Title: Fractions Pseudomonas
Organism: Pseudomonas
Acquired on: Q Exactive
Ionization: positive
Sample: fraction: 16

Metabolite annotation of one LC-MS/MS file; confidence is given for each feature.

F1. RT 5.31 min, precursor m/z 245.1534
strong (>30%): 143.085 [C11H11+ loss of C5H10O2]
medium (5-30%): 131.085 [C10H11+ loss of C6H10O2] 145.101 [C11H13+ loss of C5H8O2] 209.132 [C16H17+ loss of 2 H2O] 227.143 [C16H19O+ loss of H2O] 245.153 [C16H21O2+ precursor]
weak (<5%): 79.054 97.065 128.062 167.085 181.101
Call: Composition C16H21O2+; not identified further. (p = 1.00)

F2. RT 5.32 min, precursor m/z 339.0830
strong (>30%): 160.043 [C6H10NO2S+ loss of C9H9NOS] 186.058 [C8H12NO2S+ loss of C7H7NOS] 190.032 [C10H8NOS+ loss of C5H11NO2S] 339.083 [C15H19N2O3S2+ precursor]
medium (5-30%): 126.037 [C6H8NS+] 158.063 [C7H12NOS+ loss of C8H7NO2S] 180.048 [C9H10NOS+ loss of C6H9NO2S]
weak (<5%): 100.021 [C4H6NS+] 120.044 [C7H6NO+] 220.046 222.004 [C10H8NOS2+ loss of C5H11NO2]
Call: [M+H]+ of C15H18N2O3S2. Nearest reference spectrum Pyochelin Methyl Ester, COC(=O)C1CSC(C2CSC(c3ccccc3O)=N2)N1C; the fit is partial, so an isomer is as likely.

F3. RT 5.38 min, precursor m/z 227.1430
strong (>30%): 143.085 [C11H11+ loss of C5H8O] 155.085 [C12H11+ loss of C4H8O]
medium (5-30%): 128.062 141.070 [C11H9+ loss of C5H10O] 153.070 [C12H9+ loss of C4H10O] 165.070 [C13H9+ loss of C3H10O] 181.101 [C14H13+ loss of C2H6O] 209.132 [C16H17+ loss of H2O] 227.143 [C16H19O+ precursor]
weak (<5%): 97.065 115.054 129.070 154.077 166.078 167.085 [C13H11+ loss of C3H8O] 169.065 171.080 [C12H11O+ loss of C4H8] 183.080 [C13H11O+ loss of C3H8] 183.116 186.221 199.147
Call: Composition C16H19O+; not identified further. (p = 1.00)

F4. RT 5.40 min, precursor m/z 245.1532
strong (>30%): 143.085 [C11H11+ loss of C5H10O2]
medium (5-30%): 131.085 [C10H11+ loss of C6H10O2] 145.101 [C11H13+ loss of C5H8O2] 209.132 [C16H17+ loss of 2 H2O] 227.143 [C16H19O+ loss of H2O] 245.153 [C16H21O2+ precursor]
weak (<5%): 97.065 128.062 167.085 181.101
Call: Composition C16H21O2+; not identified further. (p = 1.00)

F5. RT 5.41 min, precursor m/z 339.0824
strong (>30%): 160.042 [C6H10NO2S+ loss of C9H9NOS] 186.058 [C8H12NO2S+ loss of C7H7NOS] 190.032 [C10H8NOS+ loss of C5H11NO2S] 339.082 [C15H19N2O3S2+ precursor]
medium (5-30%): 158.063 [C7H12NOS+ loss of C8H7NO2S] 180.047 [C9H10NOS+ loss of C6H9NO2S]
weak (<5%): 100.021 [C4H6NS+] 120.044 [C7H6NO+] 126.037 [C6H8NS+] 220.046 222.004 [C10H8NOS2+ loss of C5H11NO2] 224.020 237.095
Call: C15H18N2O3S2, [M+H]+: Pyochelin Methyl Ester or an isomer (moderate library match). COC(=O)C1CSC(C2CSC(c3ccccc3O)=N2)N1C

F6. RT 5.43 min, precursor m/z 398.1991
strong (>30%): 160.043 [C6H10NO2S+] 398.199 [C20H32NO5S+ precursor]
medium (5-30%): 102.055 [C4H8NO2+] 116.070 [C5H10NO2+] 148.042 [C5H10NO2S+] 193.031 [C10H9O2S+] 211.042 [C10H11O3S+ loss of C10H21NO2] 252.195 [C15H26NO2+ loss of C5H6O3S] 280.190 [C16H26NO3+ loss of C4H6O2S] 292.190 [C17H26NO3+ loss of C3H6O2S] 297.079 [C14H17O5S+ loss of C6H15N] 338.177 [C18H28NO3S+ loss of C2H4O2]
weak (<5%): 88.021 100.022 [C4H6NS+] 132.048 [C5H10NOS+] 153.037 237.058 238.143 [C13H20NO3+ loss of C7H12O2S] 239.164 249.149 251.163 352.193 [C19H30NO3S+ loss of CH2O2] 366.174 367.157 [C19H27O5S+ loss of CH5N] 370.205
Call: Tentative composition C20H32NO5S+. (p = 0.79).
Chance of each structure for C20H28O5S [M+NH4]+: Ecabet, CC(C)c1cc2c(cc1S(=O)(=O)O)C1(C)CCCC(C)(C(=O)O)C1CC2 (7%); COC(=O)C1CCCC2(C)c3cc(S(=O)(=O)O)c(C(C)C)cc3CCC12 (5%); not listed (88%)

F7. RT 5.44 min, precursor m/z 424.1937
strong (>30%): 190.032 [C10H8NOS+] 424.194 [C25H30NO3S+ precursor]
medium (5-30%): 120.044 [C7H6NO+] 137.005 [C7H5OS+] 201.091 [C13H13O2+] 272.177 [C18H24O2+•] 288.195 [C18H26NO2+ loss of C7H4OS] 305.156 [C18H25O2S+ loss of C7H5NO] 390.206 [C25H28NO3+ loss of H2S]
weak (<5%): 89.060 111.026 123.044 [C7H7O2+] 163.075 178.032 186.058 [C8H12NO2S+] 187.075 188.083 189.091 203.093 204.047 204.101 207.137 [C13H19O2+] 221.063 230.063 [C13H12NOS+ loss of C12H18O2] 259.152 271.169 [C18H23O2+ loss of C7H7NOS] 340.101 382.146
Call: Level 4: C25H30NO3S+.

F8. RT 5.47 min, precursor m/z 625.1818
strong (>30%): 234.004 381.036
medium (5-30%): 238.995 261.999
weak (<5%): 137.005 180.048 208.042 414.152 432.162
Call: Unassigned.
